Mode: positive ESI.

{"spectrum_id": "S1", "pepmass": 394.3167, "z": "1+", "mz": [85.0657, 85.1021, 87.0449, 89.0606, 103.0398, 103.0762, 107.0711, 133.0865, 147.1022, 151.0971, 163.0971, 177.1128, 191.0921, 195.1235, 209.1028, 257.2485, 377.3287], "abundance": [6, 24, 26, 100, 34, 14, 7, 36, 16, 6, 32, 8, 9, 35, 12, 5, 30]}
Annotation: C20H44NO6+; most likely C20H40O6 as [M+NH4]+. No structure assigned. Eluted at 7.7 min.

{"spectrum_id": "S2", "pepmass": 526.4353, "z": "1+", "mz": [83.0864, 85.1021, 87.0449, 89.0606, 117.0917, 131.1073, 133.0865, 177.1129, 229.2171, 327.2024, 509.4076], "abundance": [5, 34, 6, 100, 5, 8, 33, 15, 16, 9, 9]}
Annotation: C27H60NO8+; most likely C27H56O8 as [M+NH4]+. No structure assigned. Likely class: Organooxygen compounds. Eluted at 7.7 min.
Chance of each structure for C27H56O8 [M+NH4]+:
  CCCCCCCCCCCCCOCCOCCOCCOCCOCCOCCOCCO, p=0.19
  CCCCCCCCCCCC(C)OCCOCCOCCOCCOCCOCCOCCO (in silico), p=0.10
  something else, p=0.71

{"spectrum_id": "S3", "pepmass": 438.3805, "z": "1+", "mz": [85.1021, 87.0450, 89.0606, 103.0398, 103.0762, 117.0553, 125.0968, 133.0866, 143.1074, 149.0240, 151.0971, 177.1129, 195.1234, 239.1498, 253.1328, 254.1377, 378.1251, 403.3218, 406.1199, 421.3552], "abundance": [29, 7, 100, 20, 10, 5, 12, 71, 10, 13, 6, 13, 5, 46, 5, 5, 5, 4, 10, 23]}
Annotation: C23H52NO6+; most likely C23H48O6 as [M+NH4]+. No structure assigned. Likely class: Organooxygen compounds. Eluted at 7.7 min.
Chance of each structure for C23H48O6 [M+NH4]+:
  2-[2-[2-[2-(2-tridecoxyethoxy)ethoxy]ethoxy]ethoxy]ethanol, CCCCCCCCCCCCCOCCOCCOCCOCCOCCO, p=0.30
  something else, p=0.70

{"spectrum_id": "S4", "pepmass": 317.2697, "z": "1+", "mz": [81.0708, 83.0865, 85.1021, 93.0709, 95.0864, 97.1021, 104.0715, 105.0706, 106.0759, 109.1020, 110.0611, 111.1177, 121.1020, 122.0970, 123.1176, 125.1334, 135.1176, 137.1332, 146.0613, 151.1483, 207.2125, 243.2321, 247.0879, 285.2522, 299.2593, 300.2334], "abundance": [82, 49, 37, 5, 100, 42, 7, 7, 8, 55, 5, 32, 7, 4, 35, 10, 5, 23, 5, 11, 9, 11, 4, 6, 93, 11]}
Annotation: [M+H]+ of MG 15:0, C18H36O4. Eluted at 7.7 min.

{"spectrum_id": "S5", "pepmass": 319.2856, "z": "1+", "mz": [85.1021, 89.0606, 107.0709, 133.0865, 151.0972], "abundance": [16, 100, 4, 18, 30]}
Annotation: Formula C18H38O4, ion [M+H]+. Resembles Triethylene Glycol Monododecyl Ether (CCCCCCCCCCCCOCCOCCOCCO) but not peak for peak; possibly an isomer. Chain, branch and double-bond positions are not determined. Eluted at 7.7 min.

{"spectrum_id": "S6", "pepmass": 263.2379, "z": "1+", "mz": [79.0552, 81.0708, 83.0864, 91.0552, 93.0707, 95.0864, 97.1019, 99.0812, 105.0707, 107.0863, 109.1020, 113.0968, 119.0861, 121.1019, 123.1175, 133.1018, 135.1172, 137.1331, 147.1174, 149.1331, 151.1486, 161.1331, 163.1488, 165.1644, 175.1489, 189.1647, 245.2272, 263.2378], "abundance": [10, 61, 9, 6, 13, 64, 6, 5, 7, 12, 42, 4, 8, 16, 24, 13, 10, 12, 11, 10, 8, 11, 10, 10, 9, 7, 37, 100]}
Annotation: Composition C18H31O+; not identified further. Likely class: Fatty Acyls. Eluted at 7.7 min.

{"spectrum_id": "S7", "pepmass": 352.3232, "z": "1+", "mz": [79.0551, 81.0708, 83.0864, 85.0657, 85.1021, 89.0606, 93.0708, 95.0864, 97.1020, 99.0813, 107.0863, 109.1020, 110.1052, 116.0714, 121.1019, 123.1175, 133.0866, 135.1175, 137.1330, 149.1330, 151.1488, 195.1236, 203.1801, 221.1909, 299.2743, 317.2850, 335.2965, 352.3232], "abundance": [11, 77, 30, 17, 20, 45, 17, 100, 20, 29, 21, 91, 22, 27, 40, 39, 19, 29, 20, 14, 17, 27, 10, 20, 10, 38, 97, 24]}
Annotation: Composition C22H42NO2+; not identified further. Eluted at 7.7 min.

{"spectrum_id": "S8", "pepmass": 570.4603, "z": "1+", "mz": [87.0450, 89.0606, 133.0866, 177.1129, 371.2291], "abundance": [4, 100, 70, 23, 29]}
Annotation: C29H64NO9+; most likely C29H60O9 as [M+NH4]+. No structure assigned. Likely class: Organooxygen compounds. Eluted at 7.8 min.
Chance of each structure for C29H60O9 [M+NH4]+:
  CCCCCCCCCCCC(C)OCCOCCOCCOCCOCCOCCOCCOCCO, p=0.26
  CCCCCCCCCCCCCOCCOCCOCCOCCOCCOCCOCCOCCO, p=0.14
  CCCCCCCCCCC(CC)OCCOCCOCCOCCOCCOCCOCCOCCO (in silico), p=0.04
  CCCCCCC(CCCCCC)OCCOCCOCCOCCOCCOCCOCCOCCO (in silico), p=0.03
  something else, p=0.53

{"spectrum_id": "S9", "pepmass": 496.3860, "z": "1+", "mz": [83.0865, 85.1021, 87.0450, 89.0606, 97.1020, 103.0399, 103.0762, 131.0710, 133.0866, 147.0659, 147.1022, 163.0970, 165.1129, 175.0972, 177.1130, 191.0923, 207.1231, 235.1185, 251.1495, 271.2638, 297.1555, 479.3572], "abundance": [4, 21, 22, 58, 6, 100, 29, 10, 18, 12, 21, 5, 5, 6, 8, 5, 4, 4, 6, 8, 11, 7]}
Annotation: C25H54NO8+; most likely C25H50O8 as [M+NH4]+. No structure assigned. Likely class: Carboxylic acids and derivatives. Eluted at 7.8 min.
Chance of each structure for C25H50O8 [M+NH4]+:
  CCCCCCCCCCCCCOCCOCCOCCOCCOCCOCC(=O)O, p=0.28
  something else, p=0.72

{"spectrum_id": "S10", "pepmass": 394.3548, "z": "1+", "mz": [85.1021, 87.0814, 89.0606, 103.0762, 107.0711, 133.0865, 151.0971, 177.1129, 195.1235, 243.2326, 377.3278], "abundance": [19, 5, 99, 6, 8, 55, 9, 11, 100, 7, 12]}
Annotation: C21H48NO5+; most likely C21H44O5 as [M+NH4]+. No structure assigned. Likely class: Organooxygen compounds. Eluted at 7.8 min.
Chance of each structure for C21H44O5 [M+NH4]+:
  2-[2-[2-(2-tridecoxyethoxy)ethoxy]ethoxy]ethanol, CCCCCCCCCCCCCOCCOCCOCCOCCO, p=0.13
  2-[2-[2-(2-tridecan-7-yloxyethoxy)ethoxy]ethoxy]ethanol, CCCCCCC(CCCCCC)OCCOCCOCCOCCO, p=0.06
  CCCCCCCCCCCC(C)OCCOCCOCCOCCO (in silico), p=0.04
  something else, p=0.77

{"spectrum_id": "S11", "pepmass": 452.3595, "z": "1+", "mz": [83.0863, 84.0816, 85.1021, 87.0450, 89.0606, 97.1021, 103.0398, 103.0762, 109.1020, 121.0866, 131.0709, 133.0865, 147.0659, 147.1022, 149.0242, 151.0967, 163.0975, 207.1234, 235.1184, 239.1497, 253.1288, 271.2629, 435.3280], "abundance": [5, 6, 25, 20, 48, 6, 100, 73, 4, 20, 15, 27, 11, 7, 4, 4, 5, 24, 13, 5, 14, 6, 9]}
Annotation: C23H50NO7+; most likely C23H46O7 as [M+NH4]+. No structure assigned. Likely class: Carboxylic acids and derivatives. Eluted at 7.8 min.

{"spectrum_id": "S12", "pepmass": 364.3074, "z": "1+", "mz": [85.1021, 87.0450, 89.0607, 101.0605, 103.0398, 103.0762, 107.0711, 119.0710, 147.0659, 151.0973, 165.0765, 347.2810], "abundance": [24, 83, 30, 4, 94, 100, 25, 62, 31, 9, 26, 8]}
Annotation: C19H42NO5+; most likely C19H38O5 as [M+NH4]+. No structure assigned. Eluted at 7.8 min.
Chance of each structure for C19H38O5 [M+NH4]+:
  2-[2-(2-tridecoxyethoxy)ethoxy]acetic acid, CCCCCCCCCCCCCOCCOCCOCC(=O)O, p=0.36
  something else, p=0.64

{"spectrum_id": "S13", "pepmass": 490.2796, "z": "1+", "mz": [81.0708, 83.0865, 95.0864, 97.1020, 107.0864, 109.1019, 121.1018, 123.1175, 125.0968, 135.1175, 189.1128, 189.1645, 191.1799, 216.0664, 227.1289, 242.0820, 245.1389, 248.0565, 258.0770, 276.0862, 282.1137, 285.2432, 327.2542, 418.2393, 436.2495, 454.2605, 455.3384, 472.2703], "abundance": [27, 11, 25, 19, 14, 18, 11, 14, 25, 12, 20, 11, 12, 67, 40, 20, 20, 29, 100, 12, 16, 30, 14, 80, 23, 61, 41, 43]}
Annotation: C27H40NO7+; most likely C27H39NO7 as [M+H]+. No structure assigned. Eluted at 7.8 min.

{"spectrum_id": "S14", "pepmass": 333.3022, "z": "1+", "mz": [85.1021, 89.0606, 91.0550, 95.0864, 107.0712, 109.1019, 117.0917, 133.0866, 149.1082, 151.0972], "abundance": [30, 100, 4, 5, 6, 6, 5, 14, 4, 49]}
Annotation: Composition C19H41O4+; not identified further. Likely class: Organooxygen compounds. Eluted at 7.8 min.

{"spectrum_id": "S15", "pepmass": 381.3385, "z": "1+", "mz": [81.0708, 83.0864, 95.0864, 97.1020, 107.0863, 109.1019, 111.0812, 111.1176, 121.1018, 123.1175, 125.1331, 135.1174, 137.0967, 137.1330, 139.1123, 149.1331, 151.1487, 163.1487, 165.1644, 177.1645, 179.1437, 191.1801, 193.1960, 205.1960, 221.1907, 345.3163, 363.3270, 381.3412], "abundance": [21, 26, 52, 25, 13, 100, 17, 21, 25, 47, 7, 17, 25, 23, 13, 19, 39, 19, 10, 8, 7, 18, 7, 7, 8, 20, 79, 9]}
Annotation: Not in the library, but it fragments like FA 22:1 offset by +42.0106 = +C2H2O. That gives C24H44O3 ([M+H]+). The formula is firmer than the structure. Eluted at 7.9 min.

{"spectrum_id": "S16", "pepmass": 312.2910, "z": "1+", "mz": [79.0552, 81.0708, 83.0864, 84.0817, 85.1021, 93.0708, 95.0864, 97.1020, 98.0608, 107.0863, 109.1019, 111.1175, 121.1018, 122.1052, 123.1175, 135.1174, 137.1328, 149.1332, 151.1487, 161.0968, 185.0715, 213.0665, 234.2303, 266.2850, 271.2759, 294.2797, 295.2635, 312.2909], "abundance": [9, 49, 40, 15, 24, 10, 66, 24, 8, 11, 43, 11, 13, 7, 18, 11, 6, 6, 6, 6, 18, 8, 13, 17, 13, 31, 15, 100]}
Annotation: Composition C19H38NO2+; not identified further. Eluted at 7.9 min.

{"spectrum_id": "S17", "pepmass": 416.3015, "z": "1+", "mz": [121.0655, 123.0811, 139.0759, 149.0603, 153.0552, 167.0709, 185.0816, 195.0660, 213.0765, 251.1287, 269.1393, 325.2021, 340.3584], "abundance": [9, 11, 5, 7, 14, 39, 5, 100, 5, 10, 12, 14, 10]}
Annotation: C22H42NO6+; most likely C22H38O6 as [M+NH4]+. No structure assigned. Eluted at 7.9 min.

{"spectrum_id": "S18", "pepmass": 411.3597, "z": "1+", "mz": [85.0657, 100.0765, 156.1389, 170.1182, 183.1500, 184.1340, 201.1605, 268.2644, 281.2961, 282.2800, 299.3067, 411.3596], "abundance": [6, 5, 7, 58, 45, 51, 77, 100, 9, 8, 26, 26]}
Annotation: C24H47N2O3+; most likely C24H46N2O3 as [M+H]+. No structure assigned. Eluted at 7.9 min.

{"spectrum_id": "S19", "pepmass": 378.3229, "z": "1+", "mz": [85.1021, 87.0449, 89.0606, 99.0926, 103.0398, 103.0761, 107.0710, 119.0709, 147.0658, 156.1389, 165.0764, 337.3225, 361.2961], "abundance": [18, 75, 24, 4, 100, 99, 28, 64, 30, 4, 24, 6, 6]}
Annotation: Level 4: C20H40O5 | [M+NH4]+. Eluted at 7.9 min.

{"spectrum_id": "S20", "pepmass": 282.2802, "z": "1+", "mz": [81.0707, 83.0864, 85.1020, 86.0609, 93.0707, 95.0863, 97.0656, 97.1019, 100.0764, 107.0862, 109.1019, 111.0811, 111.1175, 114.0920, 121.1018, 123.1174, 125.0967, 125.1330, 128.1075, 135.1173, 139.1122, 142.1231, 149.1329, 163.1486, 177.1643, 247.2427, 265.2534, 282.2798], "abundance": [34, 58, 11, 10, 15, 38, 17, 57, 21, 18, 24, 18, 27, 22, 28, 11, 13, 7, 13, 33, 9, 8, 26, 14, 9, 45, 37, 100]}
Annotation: Composition C18H36NO+; not identified further. Likely class: Fatty Acyls. Eluted at 7.9 min.

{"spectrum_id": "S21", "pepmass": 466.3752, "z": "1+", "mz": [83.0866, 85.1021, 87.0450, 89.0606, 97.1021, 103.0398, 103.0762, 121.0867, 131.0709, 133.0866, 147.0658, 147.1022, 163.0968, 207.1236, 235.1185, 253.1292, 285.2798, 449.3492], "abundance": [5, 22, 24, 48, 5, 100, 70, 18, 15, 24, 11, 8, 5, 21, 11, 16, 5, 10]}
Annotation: Ion formula probably C24H52NO7+. Eluted at 7.9 min.
Chance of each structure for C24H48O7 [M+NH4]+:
  CCCCCCCCCCCCCCOCCOCCOCCOCCOCC(=O)O, p=0.31
  something else, p=0.69

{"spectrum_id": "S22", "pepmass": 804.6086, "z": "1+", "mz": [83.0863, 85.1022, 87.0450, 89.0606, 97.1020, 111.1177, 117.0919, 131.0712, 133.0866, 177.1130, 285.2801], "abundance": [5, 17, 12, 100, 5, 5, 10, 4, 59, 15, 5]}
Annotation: C40H86NO14+; most likely C40H82O14 as [M+NH4]+. No structure assigned. Likely class: Organooxygen compounds. Eluted at 7.9 min.
Chance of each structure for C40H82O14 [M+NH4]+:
  CCCCCCCCCCCCCCOCCOCCOCCOCCOCCOCCOCCOCCOCCOCCOCCOCCOCCO, p=0.49
  something else, p=0.51

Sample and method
The study covers: Epicoccum, Bacillus
Mass spectrometer: Q Exactive
Preparation in this study: Crude extracts of 1 L cultures grown for 1 week; analysed on a Q Exactive mass spectrometer.
Material: crude extract of culture
Time: 1 week
Dataset: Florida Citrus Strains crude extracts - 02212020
Keywords: citrus
